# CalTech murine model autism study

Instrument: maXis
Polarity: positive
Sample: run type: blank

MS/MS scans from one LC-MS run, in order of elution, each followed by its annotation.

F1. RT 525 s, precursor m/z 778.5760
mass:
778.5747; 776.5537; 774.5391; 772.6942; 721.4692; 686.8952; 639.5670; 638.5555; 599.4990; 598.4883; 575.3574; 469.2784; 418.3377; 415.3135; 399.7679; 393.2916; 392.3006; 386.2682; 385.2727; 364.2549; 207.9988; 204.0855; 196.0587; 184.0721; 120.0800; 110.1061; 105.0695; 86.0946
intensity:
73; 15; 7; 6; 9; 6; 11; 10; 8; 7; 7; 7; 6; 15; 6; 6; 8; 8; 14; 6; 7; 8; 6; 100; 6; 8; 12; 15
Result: Ion formula probably C45H81NO7P+. Likely class: Glycerophospholipids. Estimated probability 0.74.
Fragment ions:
105.0695 = C8H9+
120.0800 = C8H10N+
184.0721 = C5H15NO4P+
196.0587 = C9H10NO4+
207.9988 = C5H7NO6P+
639.5670 = C43H75O3+
778.5747 = C45H81NO7P+ (precursor)

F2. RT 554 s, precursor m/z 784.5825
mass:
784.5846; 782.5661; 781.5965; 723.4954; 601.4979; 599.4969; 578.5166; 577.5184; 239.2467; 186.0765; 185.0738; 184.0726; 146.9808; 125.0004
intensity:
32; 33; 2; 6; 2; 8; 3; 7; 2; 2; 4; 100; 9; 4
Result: C44H83NO8P+; most likely C44H82NO8P as [M+H]+. No structure assigned. Likely class: Glycerophospholipids. Estimated probability 0.96.
Fragment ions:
125.0004 = C2H6O4P+
184.0726 = C5H15NO4P+
577.5184 = C37H69O4+
784.5846 = C44H83NO8P+ (precursor)

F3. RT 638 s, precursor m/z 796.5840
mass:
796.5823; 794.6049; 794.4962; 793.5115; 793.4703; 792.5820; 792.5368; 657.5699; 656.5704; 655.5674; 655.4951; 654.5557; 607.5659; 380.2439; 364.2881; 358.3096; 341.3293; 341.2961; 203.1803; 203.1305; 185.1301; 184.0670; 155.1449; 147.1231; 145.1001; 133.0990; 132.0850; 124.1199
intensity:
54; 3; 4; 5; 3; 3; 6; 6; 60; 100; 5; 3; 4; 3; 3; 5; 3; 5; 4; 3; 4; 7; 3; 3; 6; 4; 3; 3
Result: PE 40:4, C45H82NO8P, [M+H]+; phosphatidylethanolamine by its class-specific fragments. Sum composition; the individual chains are not resolved.
Fragment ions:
145.1001 = C11H13+
358.3096 = C24H40NO+
607.5659 = C39H75O4+
655.5674 = C43H75O4+
656.5704 = C39H79NO4P+
796.5823 = C45H83NO8P+ (precursor)

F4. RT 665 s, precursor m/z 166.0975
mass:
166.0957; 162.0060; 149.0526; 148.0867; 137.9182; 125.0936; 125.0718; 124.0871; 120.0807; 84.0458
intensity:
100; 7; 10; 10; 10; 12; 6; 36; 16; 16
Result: C8H12N3O+; most likely C8H11N3O as [M+H]+. No structure assigned. Estimated probability 0.93.
Fragment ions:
124.0871 = C6H10N3+ (loss of C2H2O)
125.0718 = C6H9N2O+ (loss of C2H3N)
148.0867 = C8H10N3+ (loss of H2O)
166.0957 = C8H12N3O+ (precursor)
Possible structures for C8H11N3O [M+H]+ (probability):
N-(2,5-dimethylpyrimidin-4-yl)acetamide, CC(=O)Nc1nc(C)ncc1C (in silico) 0.08
N-(4,6-dimethylpyrimidin-2-yl)acetamide, CC(=O)Nc1nc(C)cc(C)n1 0.03
none of these 0.89

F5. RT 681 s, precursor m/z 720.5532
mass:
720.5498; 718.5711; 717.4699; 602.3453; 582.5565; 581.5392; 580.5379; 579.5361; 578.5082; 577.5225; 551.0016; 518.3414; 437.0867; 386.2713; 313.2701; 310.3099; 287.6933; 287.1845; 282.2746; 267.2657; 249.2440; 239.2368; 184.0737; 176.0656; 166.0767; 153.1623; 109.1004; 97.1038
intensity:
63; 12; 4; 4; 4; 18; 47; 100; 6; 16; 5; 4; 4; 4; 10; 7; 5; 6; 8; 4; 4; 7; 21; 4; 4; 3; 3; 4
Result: Composition C39H79NO8P+; not identified further. Likely class: Glycerophospholipids. Estimated probability 1.00.
Fragment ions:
184.0737 = C5H15NO4P+
239.2368 = C16H31O+
287.1845 = C15H27O5+
310.3099 = C20H40NO+
577.5225 = C37H69O4+
579.5361 = C37H71O4+
720.5498 = C39H79NO8P+ (precursor)
